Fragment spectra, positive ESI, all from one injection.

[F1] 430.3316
tall [above 50% of base peak]: 430.3317 [precursor]. short [below 15%]: 100.0745 / 128.0704 [C6H10NO2+] / 161.1333 [C12H17+] / 194.1199 / 255.2103 [C19H27+] / 273.2222 [C19H29O+] / 412.3228 [C27H42NO2+] / 413.3050 [C27H41O3+] / 428.3160.
Annotation?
Ion formula C27H44NO3+; adduct and structure open. Estimated probability 0.99. RT = 3.0 min

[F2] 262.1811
tall [above 50% of base peak]: 244.1696 [C16H22NO+] / 262.1807 [precursor]. medium [15-50%]: 229.1454 [C15H19NO+•]. short [below 15%]: 172.0793 / 173.0855 / 188.1061 [C12H14NO+] / 199.1045 / 214.1240 [C14H16NO+] / 230.1491 / 245.1723.
Identity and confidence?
Ion C16H24NO2+, likely [M+H]+ of C16H23NO2; structure open. Estimated probability 0.93. RT = 4.1 min

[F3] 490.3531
tall [above 50% of base peak]: 430.3319 [C27H44NO3+] / 490.3528 [precursor]. medium [15-50%]: 161.1328 [C12H17+]. short [below 15%]: 121.0648 [C8H9O+] / 255.2112 [C19H27+] / 273.2215 [C19H29O+] / 383.2953 [C26H39O2+] / 412.3215 [C27H42NO2+] / 431.3349 / 472.3430 [C29H46NO4+].
Identity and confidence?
Ion formula C29H48NO5+; adduct and structure open. Likely class: Steroids and steroid derivatives. Estimated probability 1.00. RT = 3.2 min

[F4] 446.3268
tall [above 50% of base peak]: 428.3149 [C27H42NO3+]. medium [15-50%]: 429.3182 / 430.3309 / 446.3275 [precursor]. short [below 15%]: 128.0701 [C6H10NO2+] / 161.1328 [C12H17+] / 237.0757 / 271.2054 [C19H27O+] / 426.2982 / 431.3342.
Annotation?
Ion formula C27H44NO4+; adduct and structure open. Likely class: Steroids and steroid derivatives. Estimated probability 0.99. RT = 3.1 min

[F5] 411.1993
tall [above 50% of base peak]: 411.1995 [precursor]. medium [15-50%]: 149.1321 [C11H17+] / 351.1785 [C17H28NaO6+] / 409.2215. short [below 15%]: 93.0693 [C7H9+] / 107.0848 [C8H11+] / 121.0998 / 291.1568 [C15H24NaO4+] / 349.1984 [C18H30NaO5+] / 352.1792.
What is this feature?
Ion C19H32NaO8+, likely [M+Na]+ of C19H32O8; structure open. Likely class: Carboxylic acids and derivatives. Estimated probability 0.96. RT = 3.5 min

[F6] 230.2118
tall [above 50% of base peak]: 202.2169 [C12H28NO+] / 230.2115 [precursor]. medium [15-50%]: 212.2009 [C13H26NO+]. short [below 15%]: 86.0599 / 119.0842 / 184.2050 [C12H26N+] / 187.9171 / 203.1903 / 203.2231 / 213.2011.
What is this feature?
Ion C13H28NO2+, likely [M+H]+ of C13H27NO2; structure open. Estimated probability 0.98. RT = 3.7 min

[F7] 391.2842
tall [above 50% of base peak]: 149.1323 [C11H17+] / 327.2675 [C23H35O+] / 355.2631 [C24H35O2+] / 373.2733 [C24H37O3+]. medium [15-50%]: 107.0854 [C8H11+] / 145.1023 / 147.1173 [C11H15+] / 309.2586 [C23H33+] / 337.2503 / 374.2786.
Best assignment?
Ion C24H39O4+, likely [M+H]+ of C24H38O4; structure open. Likely class: Steroids and steroid derivatives. Estimated probability 0.96. RT = 3.5 min.
Structure candidates for C24H38O4 [M+H]+, most likely first: 21% 12-Ketolithocholic acid, CC(CCC(=O)O)C1CCC2C3CCC4CC(O)CCC4(C)C3CC(=O)C12C; 6% 3beta-Hydroxy-11-oxo-5beta-cholan-24-oic Acid, CC(CCC(=O)O)C1CCC2C3CCC4CC(O)CCC4(C)C3C(=O)CC12C; 6% 3a,7k-chenodeoxy-cholic-acid, CC(CCC(=O)O)C1CCC2C3C(=O)CC4CC(O)CCC4(C)C3CCC12C; 3% 7beta-Hydroxy-12-oxo-5beta-cholan-24-oic Acid, CC(CCC(=O)O)C1CCC2C3C(O)CC4CCCCC4(C)C3CC(=O)C12C; 64% something else

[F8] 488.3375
tall [above 50% of base peak]: 428.3167 [C27H42NO3+] / 488.3365 [precursor]. medium [15-50%]: 161.1327 [C12H17+] / 271.2059 [C19H27O+]. short [below 15%]: 121.0648 [C8H9O+] / 381.2797 [C26H37O2+] / 410.3046 [C27H40NO2+] / 411.3104 / 429.3183 / 470.3254 [C29H44NO4+].
Best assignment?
Ion C29H46NO5+, likely [M+H]+ of C29H45NO5; structure open. Likely class: Steroids and steroid derivatives. Estimated probability 0.96. RT = 3.3 min

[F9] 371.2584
tall [above 50% of base peak]: 147.1176 [C11H15+] / 325.2543 [C23H33O+] / 371.2576 [precursor]. medium [15-50%]: 145.1002 [C11H13+] / 199.1517 / 326.2549 / 335.2343 / 353.2482 [C24H33O2+]. short [below 15%]: 213.1647 [C16H21+] / 307.2382.
Which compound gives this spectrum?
Ion formula C24H35O3+; adduct and structure open. Likely class: Steroids and steroid derivatives. Estimated probability 1.00. RT = 3.6 min

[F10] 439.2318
tall [above 50% of base peak]: 439.2317 [precursor]. medium [15-50%]: 177.1649 [C13H21+] / 379.2096 [C19H32NaO6+]. short [below 15%]: 79.0554 / 93.0703 [C7H9+] / 107.0856 [C8H11+] / 121.1016 [C9H13+] / 319.1880 [C17H28NaO4+] / 380.2105 / 437.2481.
Identity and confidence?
Ion C21H36NaO8+, likely [M+Na]+ of C21H36O8; structure open. Likely class: Carboxylic acids and derivatives. Estimated probability 0.95. RT = 4.1 min

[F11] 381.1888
tall [above 50% of base peak]: 381.1883 [precursor]. medium [15-50%]: 121.1002 [C9H13+] / 321.1666 [C16H26NaO5+]. short [below 15%]: 79.0542 [C6H7+] / 237.1478 [C14H21O3+] / 261.1431 / 319.1535 / 322.1733 / 323.1486 / 379.1741.
Best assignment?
Ion C18H30NaO7+, likely [M+Na]+ of C18H30O7; structure open. Estimated probability 0.95. RT = 3.1 min.
Structure candidates for C18H30O7 [M+Na]+, most likely first: 15% 2-[6-(2,4-diacetyloxybutyl)-3-methyloxan-2-yl]ethyl acetate, CC(=O)OCCC(CC1CCC(C)C(CCOC(C)=O)O1)OC(C)=O; 85% something else

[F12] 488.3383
tall [above 50% of base peak]: 428.3167 [C27H42NO3+] / 488.3391 [precursor]. medium [15-50%]: 161.1328 [C12H17+] / 271.2050 [C19H27O+] / 429.3204. short [below 15%]: 121.0651 [C8H9O+] / 381.2807 [C26H37O2+] / 410.3065 [C27H40NO2+] / 430.3296 [C27H44NO3+] / 470.3289 [C29H44NO4+].
What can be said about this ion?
Ion C29H46NO5+, likely [M+H]+ of C29H45NO5; structure open. Likely class: Steroids and steroid derivatives. Estimated probability 0.95. RT = 3.3 min

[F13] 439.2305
tall [above 50% of base peak]: 439.2285 [precursor]. medium [15-50%]: 299.2598 [C18H35O3+] / 379.2098 [C19H32NaO6+]. short [below 15%]: 81.0709 [C6H9+] / 121.1022 [C9H13+] / 177.1656 / 300.2590 / 319.1913 [C19H27O4+] / 380.2187 / 437.2493.
What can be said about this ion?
Ion C21H36NaO8+, likely [M+Na]+ of C21H36O8; structure open. Estimated probability 0.97. RT = 3.9 min

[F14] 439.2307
tall [above 50% of base peak]: 439.2297 [precursor]. medium [15-50%]: 299.2582 [C18H35O3+] / 379.2096 [C19H32NaO6+] / 437.2515. short [below 15%]: 95.0850 [C7H11+] / 107.0840 / 177.1643 [C13H21+] / 300.2615 / 319.1901 / 437.1931.
Annotation?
Ion C21H36NaO8+, likely [M+Na]+ of C21H36O8; structure open. Estimated probability 0.95. RT = 3.9 min

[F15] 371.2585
tall [above 50% of base peak]: 147.1178 [C11H15+] / 325.2526 [C23H33O+] / 371.2575 [precursor]. medium [15-50%]: 145.1014 [C11H13+] / 197.1331 [C15H17+] / 199.1476 [C15H19+] / 326.2574 / 353.2479 [C24H33O2+]. short [below 15%]: 119.0859 [C9H11+] / 335.2394.
What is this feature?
Ion formula C24H35O3+; adduct and structure open. Likely class: Steroids and steroid derivatives. Estimated probability 1.00. RT = 3.6 min

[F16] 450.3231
tall [above 50% of base peak]: 414.3006 [C26H40NO3+]. medium [15-50%]: 339.2672 [C24H35O+] / 415.3020. short [below 15%]: 119.0873 / 149.1321 / 158.0815 [C7H12NO3+] / 161.1318 [C12H17+] / 201.1641 [C15H21+] / 430.3333 / 432.3155.
Annotation?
Tentative: Glycoursodeoxycholic acid (C26H43NO5, [M+H]+), CC(CCC(=O)NCC(=O)O)C1CCC2C3C(O)CC4CC(O)CCC4(C)C3CCC12C, or a close isomer. Alternative with the same formula: glycodeoxycholic acid (CC(CCC(=O)NCC(=O)O)C1CCC2C3CCC4CC(O)CCC4(C)C3CC(O)C12C). Belongs to Lipids and lipid-like molecules > Steroids and steroid derivatives. RT = 3.3 min

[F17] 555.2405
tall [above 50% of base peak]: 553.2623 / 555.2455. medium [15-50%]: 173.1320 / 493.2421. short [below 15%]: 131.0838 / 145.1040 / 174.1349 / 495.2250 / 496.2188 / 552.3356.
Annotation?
No confident match or formula. RT = 3.3 min

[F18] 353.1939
tall [above 50% of base peak]: 353.1928 [precursor]. medium [15-50%]: 195.1212 / 293.1713 [C15H26NaO4+]. short [below 15%]: 81.0706 [C6H9+] / 89.0602 [C4H9O2+] / 95.0861 [C7H11+] / 133.0859 [C6H13O3+] / 151.1490 [C11H19+] / 335.2806 / 351.2122.
Annotation?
Ion C17H30NaO6+, likely [M+Na]+ of C17H30O6; structure open. Estimated probability 0.96. RT = 4.1 min.
Structure candidates for C17H30O6 [M+Na]+, most likely first: 5% CCCCCCCCC(OC(C)=O)C(COC(C)=O)OC(C)=O (in silico); 5% 2,2-bis(acetyloxymethyl)nonyl acetate, CCCCCCCC(COC(C)=O)(COC(C)=O)COC(C)=O; 90% something else

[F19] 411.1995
tall [above 50% of base peak]: 411.2001 [precursor]. medium [15-50%]: 149.1319 [C11H17+] / 351.1797. short [below 15%]: 93.0701 [C7H9+] / 107.0855 [C8H11+] / 121.1023 / 291.1576 / 349.2000 [C18H30NaO5+] / 352.1788 / 409.2248.
What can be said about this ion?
Ion C19H32NaO8+, likely [M+Na]+ of C19H32O8; structure open. Likely class: Carboxylic acids and derivatives. Estimated probability 0.96. RT = 3.5 min

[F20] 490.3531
tall [above 50% of base peak]: 273.2207 [C19H29O+] / 412.3216 [C27H42NO2+] / 443.3146 [C28H43O4+]. medium [15-50%]: 135.0802 [C9H11O+] / 161.1333 [C12H17+] / 255.2110 [C19H27+] / 413.3216 / 428.3137 [C27H42NO3+] / 472.3425 [C29H46NO4+]. short [below 15%]: 159.1169 [C12H15+].
Best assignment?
Ion C29H48NO5+, likely [M+H]+ of C29H47NO5; structure open. Likely class: Steroids and steroid derivatives. Estimated probability 0.94. RT = 3.1 min

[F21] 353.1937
tall [above 50% of base peak]: 353.1927 [precursor]. medium [15-50%]: 95.0869 / 293.1721 [C15H26NaO4+]. short [below 15%]: 81.0716 / 109.1004 [C8H13+] / 149.1303 / 151.1466 / 233.1509 [C13H22NaO2+] / 261.2185 / 351.2116.
What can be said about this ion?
Ion C17H30NaO6+, likely [M+Na]+ of C17H30O6; structure open. Estimated probability 0.95. RT = 3.8 min.
Structure candidates for C17H30O6 [M+Na]+, most likely first: 11% (3,7-diacetyloxy-2,8-dimethylnonan-5-yl) acetate, CC(=O)OC(CC(OC(C)=O)C(C)C)CC(OC(C)=O)C(C)C; 11% 2,2-bis(acetyloxymethyl)nonyl acetate, CCCCCCCC(COC(C)=O)(COC(C)=O)COC(C)=O; 78% something else

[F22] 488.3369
tall [above 50% of base peak]: 428.3150 [C27H42NO3+] / 488.3345 [precursor]. medium [15-50%]: 161.1315 [C12H17+] / 271.2093 / 410.3021 [C24H42O5+•] / 429.3253 [C27H43NO3+•]. short [below 15%]: 161.0945 / 411.3091 [C24H43O5+] / 430.3337 [C27H44NO3+] / 470.3262 [C29H44NO4+].
Identity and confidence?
Ion formula C29H46NO5+; adduct and structure open. Likely class: Steroids and steroid derivatives. Estimated probability 0.92. RT = 3.4 min

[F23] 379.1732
tall [above 50% of base peak]: 121.0998 / 319.1501 [C16H24NaO5+] / 379.1699 [precursor]. medium [15-50%]: 93.0680 / 177.1265 [C12H17O+] / 237.1492 [C14H21O3+] / 301.1617 / 321.1650. short [below 15%]: 178.1296 / 259.1314.
Annotation?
Ion C18H28NaO7+, likely [M+Na]+ of C18H28O7; structure open. Likely class: Carboxylic acids and derivatives. Estimated probability 0.93. RT = 3.1 min

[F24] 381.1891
tall [above 50% of base peak]: 381.1890 [precursor]. medium [15-50%]: 321.1679 [C16H26NaO5+]. short [below 15%]: 121.0665 / 121.1016 [C9H13+] / 177.1258 [C10H18NaO+] / 237.1491 [C14H21O3+] / 261.1468 / 319.1493 / 323.1494 / 379.1714.
What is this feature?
Ion C18H30NaO7+, likely [M+Na]+ of C18H30O7; structure open. Estimated probability 0.92. RT = 3.1 min.
Structure candidates for C18H30O7 [M+Na]+, most likely first: 15% 2-[6-(2,4-diacetyloxybutyl)-3-methyloxan-2-yl]ethyl acetate, CC(=O)OCCC(CC1CCC(C)C(CCOC(C)=O)O1)OC(C)=O; 85% something else

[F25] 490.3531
tall [above 50% of base peak]: 430.3316 [C27H44NO3+] / 490.3526 [precursor]. medium [15-50%]: 431.3347. short [below 15%]: 121.0647 [C8H9O+] / 161.1327 [C12H17+] / 255.2103 [C19H27+] / 273.2217 [C19H29O+] / 383.2942 [C26H39O2+] / 412.3212 [C27H42NO2+] / 472.3427 [C29H46NO4+].
What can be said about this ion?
Ion C29H48NO5+, likely [M+H]+ of C29H47NO5; structure open. Likely class: Steroids and steroid derivatives. Estimated probability 0.94. RT = 3.2 min.
Structure candidates for C29H47NO5 [M+H]+, most likely first: 15% CC(=O)OC1CC(CO)CNC12OC1CC3C4CCC5CC(O)CCC5(C)C4CCC3(C)C1C2C (in silico); 3% CC(=O)OC1CCC2(C)C(CCC3C2CCC2(C)C3CC3OC4(NCC(CO)CC4O)C(C)C32)C1 (in silico); 82% something else

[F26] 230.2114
tall [above 50% of base peak]: 202.2165 [C12H28NO+] / 230.2109 [precursor]. medium [15-50%]: 212.2014 [C13H26NO+]. short [below 15%]: 142.9674 / 184.2057 / 187.0913 / 202.1615 / 203.2198 / 213.2063 / 214.8832.
What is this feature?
Ion formula C13H28NO2+; adduct and structure open. Estimated probability 1.00. RT = 3.7 min

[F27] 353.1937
tall [above 50% of base peak]: 195.1217 [C8H19O5+] / 353.1936 [precursor]. medium [15-50%]: 89.0600 [C4H9O2+] / 293.1690. short [below 15%]: 85.1015 [C6H13+] / 133.0850 [C6H13O3+] / 151.1483 [C11H19+] / 196.1265 / 335.2784 / 351.2191.
Best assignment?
Ion C17H30NaO6+, likely [M+Na]+ of C17H30O6; structure open. Estimated probability 0.94. RT = 4.1 min.
Structure candidates for C17H30O6 [M+Na]+, most likely first: 5% CCCCCCCCC(OC(C)=O)C(COC(C)=O)OC(C)=O (in silico); 5% 2,2-bis(acetyloxymethyl)nonyl acetate, CCCCCCCC(COC(C)=O)(COC(C)=O)COC(C)=O; 90% something else

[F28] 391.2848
tall [above 50% of base peak]: 149.1335 [C11H17+] / 327.2679 [C23H35O+] / 355.2618 [C24H35O2+] / 373.2755 [C24H37O3+]. medium [15-50%]: 215.1812 / 261.1845 [C17H25O2+] / 328.2731 / 337.2532 [C24H33O+] / 374.2772 / 389.2686.
What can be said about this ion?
Ion formula C24H39O4+; adduct and structure open. Likely class: Steroids and steroid derivatives. Estimated probability 1.00. RT = 3.4 min

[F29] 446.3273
tall [above 50% of base peak]: 428.3155 [C27H42NO3+]. medium [15-50%]: 161.1324 [C12H17+] / 271.2052 [C19H27O+] / 426.2969 / 429.3195 / 430.3294 / 446.3268 [precursor]. short [below 15%]: 128.0707 [C6H10NO2+] / 156.1008 / 272.2083.
Identity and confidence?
Ion formula C27H44NO4+; adduct and structure open. Likely class: Steroids and steroid derivatives. Estimated probability 1.00. RT = 3.1 min

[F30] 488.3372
tall [above 50% of base peak]: 428.3160 [C27H42NO3+] / 488.3368 [precursor]. medium [15-50%]: 271.2053 [C19H27O+] / 410.3058 [C27H40NO2+]. short [below 15%]: 121.0640 [C8H9O+] / 161.1328 [C12H17+] / 381.2770 [C26H37O2+] / 429.3193 / 430.3260 / 470.3247 [C29H44NO4+].
Identity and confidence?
Ion C29H46NO5+, likely [M+H]+ of C29H45NO5; structure open. Likely class: Steroids and steroid derivatives. Estimated probability 0.95. RT = 3.3 min

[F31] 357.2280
tall [above 50% of base peak]: 177.1639 [C13H21+]. medium [15-50%]: 79.0537 [C6H7+] / 81.0686 / 93.0704 [C7H9+] / 95.0863 [C7H11+] / 107.0864 [C8H11+] / 109.1006 [C8H13+] / 121.1016 [C9H13+] / 178.1695. short [below 15%]: 149.1334 [C11H17+].
Annotation?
Ion C19H33O6+, likely [M+H]+ of C19H32O6; structure open. Estimated probability 0.94. RT = 3.9 min

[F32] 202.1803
tall [above 50% of base peak]: 202.1803 [precursor]. medium [15-50%]: 174.1855 [C10H24NO+] / 184.1701 [C11H22NO+]. short [below 15%]: 79.1065 / 90.0553 / 154.1556 / 156.1750 [C10H22N+] / 160.0770 / 175.1869 / 185.1720.
What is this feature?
Ion C11H24NO2+, likely [M+H]+ of C11H23NO2; structure open. Estimated probability 0.97. RT = 3.1 min.
Structure candidates for C11H23NO2 [M+H]+, most likely first: 18% CCCCCCCCN(C=O)CCO (in silico); 82% something else

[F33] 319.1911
tall [above 50% of base peak]: 165.0910 [C10H13O2+]. medium [15-50%]: 149.0965 [C10H13O+] / 166.0940 / 203.1082 / 273.1892 / 283.1697 [C19H23O2+] / 301.1806 [C19H25O3+] / 302.1823 / 319.1914 [precursor]. short [below 15%]: 177.0905 [C11H13O2+].
What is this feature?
Ion formula C19H27O4+; adduct and structure open. Estimated probability 0.98. RT = 3.8 min

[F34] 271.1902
tall [above 50% of base peak]: 95.0857 [C7H11+] / 151.1483 [C11H19+]. medium [15-50%]: 81.0710 [C6H9+]. short [below 15%]: 83.0833 / 100.0799 / 109.1020 [C8H13+] / 113.0962 [C7H13O+] / 151.0962 [C6H15O4+] / 189.0885 / 211.1701 [C13H23O2+].
Best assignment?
Ion C15H27O4+, likely [M+H]+ of C15H26O4; structure open. Estimated probability 0.91. RT = 4.1 min

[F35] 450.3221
tall [above 50% of base peak]: 414.3003 [C26H40NO3+]. medium [15-50%]: 339.2673 [C24H35O+] / 415.3046. short [below 15%]: 95.0848 [C7H11+] / 158.0807 [C7H12NO3+] / 161.1330 [C12H17+] / 215.1790 [C16H23+] / 321.2604 / 412.2843 / 432.3158.
What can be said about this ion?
[M+H]+ of C26H43NO5: Glycoursodeoxycholic acid, CC(CCC(=O)NCC(=O)O)C1CCC2C3C(O)CC4CC(O)CCC4(C)C3CCC12C, or an isomer much like it. Likely class: Steroids and steroid derivatives. Estimated probability 0.90. RT = 3.3 min

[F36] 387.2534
tall [above 50% of base peak]: 323.2383 [C23H31O+] / 369.2434 [C24H33O3+] / 387.2518 [precursor]. medium [15-50%]: 109.0657 [C7H9O+] / 147.1180 / 351.2303 [C24H31O2+] / 370.2410. short [below 15%]: 97.0662 / 121.1025 / 324.2391.
Identity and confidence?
Ion C24H35O4+, likely [M+H]+ of C24H34O4; structure open. Likely class: Steroids and steroid derivatives. Estimated probability 0.93. RT = 3.3 min.
Structure candidates for C24H34O4 [M+H]+, most likely first: 40% 3,12-Dioxochol-4-en-24-oic Acid, CC(CCC(=O)O)C1CCC2C3CCC4=CC(=O)CCC4(C)C3CC(=O)C12C; 3% CC12CCC(=O)C=C1CCC1C2CCC2(C)C1C1CCC1C2(O)CCC(=O)O; 57% something else

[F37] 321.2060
tall [above 50% of base peak]: 143.0842 / 257.1908 [C18H25O+]. medium [15-50%]: 117.0695 [C9H9+] / 157.1029 / 199.1471 [C15H19+] / 209.1331 [C16H17+] / 227.1396 / 245.1544 [C16H21O2+] / 258.1874 / 303.1940 [C19H27O3+].
What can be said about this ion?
Ion formula C19H29O4+; adduct and structure open. Estimated probability 0.99. RT = 2.8 min

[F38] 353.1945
tall [above 50% of base peak]: 353.1938 [precursor]. medium [15-50%]: 95.0861 [C7H11+]. short [below 15%]: 83.0108 [C2H4NaO2+] / 109.0988 / 133.0863 [C6H13O3+] / 151.1529 / 195.1231 [C8H19O5+] / 292.1919 / 293.1747 [C17H25O4+] / 351.2153.
Which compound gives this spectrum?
Ion C17H30NaO6+, likely [M+Na]+ of C17H30O6; structure open. Estimated probability 0.91. RT = 4.0 min.
Structure candidates for C17H30O6 [M+Na]+, most likely first: 5% CCCCCCCCC(OC(C)=O)C(COC(C)=O)OC(C)=O (in silico); 5% 2,2-bis(acetyloxymethyl)nonyl acetate, CCCCCCCC(COC(C)=O)(COC(C)=O)COC(C)=O; 90% something else

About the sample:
Organism: Homo sapiens
MS platform: maXis
Sample: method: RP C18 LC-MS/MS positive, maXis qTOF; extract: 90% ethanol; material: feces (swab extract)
Study: AMG 500 antibiotics 09222016
